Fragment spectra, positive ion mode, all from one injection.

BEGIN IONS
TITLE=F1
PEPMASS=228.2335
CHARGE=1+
102.0902 77 C5H12NO+ (C9H18 lost)
116.1099 47
228.2315 191 C14H30NO+ (precursor)
228.2339 999 C14H30NO+ (precursor)
228.2363 823
END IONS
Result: Composition C14H30NO+; not identified further. (p = 1.00).
Possible structures for C14H29NO [M+H]+ (probability): Tetradecanamide, CCCCCCCCCCCCCC(N)=O: 0.15; NN-Dimethyllauramide, CCCCCCCCCCCC(=O)N(C)C: 0.09; N-nonylpentanamide, CCCCCCCCCNC(=O)CCCC: 0.06; N-methyltridecanamide, CCCCCCCCCCCCC(=O)NC: 0.04; not listed: 0.66

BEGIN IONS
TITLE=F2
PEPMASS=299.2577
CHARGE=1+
95.0853 164 C7H11+
95.0868 999 C7H11+
97.0648 246 C6H9O+
97.1022 225 C7H13+
108.0900 183
109.1045 344
111.1209 191
114.1008 156
115.0531 172
115.1108 244 C7H15O+ (C11H20O2 lost)
123.0806 162 C8H11O+ (C10H24O2 lost)
123.1175 185 C9H15+ (C9H20O3 lost)
125.1316 196 C9H17+ (C9H18O3 lost)
127.1139 215
128.0671 244
137.1335 175 C10H17+ (C8H18O3 lost)
139.1151 170
191.1730 148
193.2038 170
195.1747 239 C13H23O+ (C5H12O2 lost)
221.1961 239
235.2485 196
235.2534 140
236.2433 260
245.2265 220 C18H29+ (3 H2O lost)
246.2323 154
253.2546 517 C17H33O+ (CH2O2 lost)
253.2596 326
257.2486 188 C16H33O2+ (C2H2O lost)
263.2419 339
263.2445 193
281.2461 763 C18H33O2+ (H2O lost)
281.2487 522 C18H33O2+ (H2O lost)
281.2514 313
281.2567 302
282.2541 164
END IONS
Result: Composition C18H35O3+; not identified further. (p = 0.93).

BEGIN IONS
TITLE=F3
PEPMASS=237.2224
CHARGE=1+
95.0853 140 C7H11+ (C9H18O lost)
95.0868 132 C7H11+ (C9H18O lost)
95.0899 106
96.0617 94
97.0648 139 C6H9O+ (C10H20 lost)
107.0869 137 C8H11+ (C8H18O lost)
121.1006 105 C9H13+ (C7H16O lost)
121.1040 78
123.1192 69
125.0980 137
135.1201 85
137.0983 88
139.1114 383 C9H15O+ (C7H14 lost)
139.1132 185 C9H15O+ (C7H14 lost)
149.1362 109
153.1284 94 C10H17O+ (C6H12 lost)
219.2123 75 C16H27+ (H2O lost)
237.2207 999 C16H29O+ (precursor)
237.2232 203 C16H29O+ (precursor)
237.2256 657
END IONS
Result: Composition C16H29O+; not identified further. (p = 0.91).
Possible structures for C16H28O [M+H]+ (probability): Ambroxide, CC1(C)CCCC2(C)C1CCC1(C)OCCC12: 0.17; CC1COC2=C(CCCCCCCCCC2)C1: 0.04; not listed: 0.79

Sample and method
Mass spectrometer: timsTOF fleX
Sample: method: timsTOF fleX; run type: blank
Study: TIMSCONVERT Raw Data LC-TIMS-MS/MS MALDI-TIMS-qTOF-DD MAALDI-TIMS-qTOF-IMS
Tags: timsconvert, penicillium, vibrio cholerae
Accession: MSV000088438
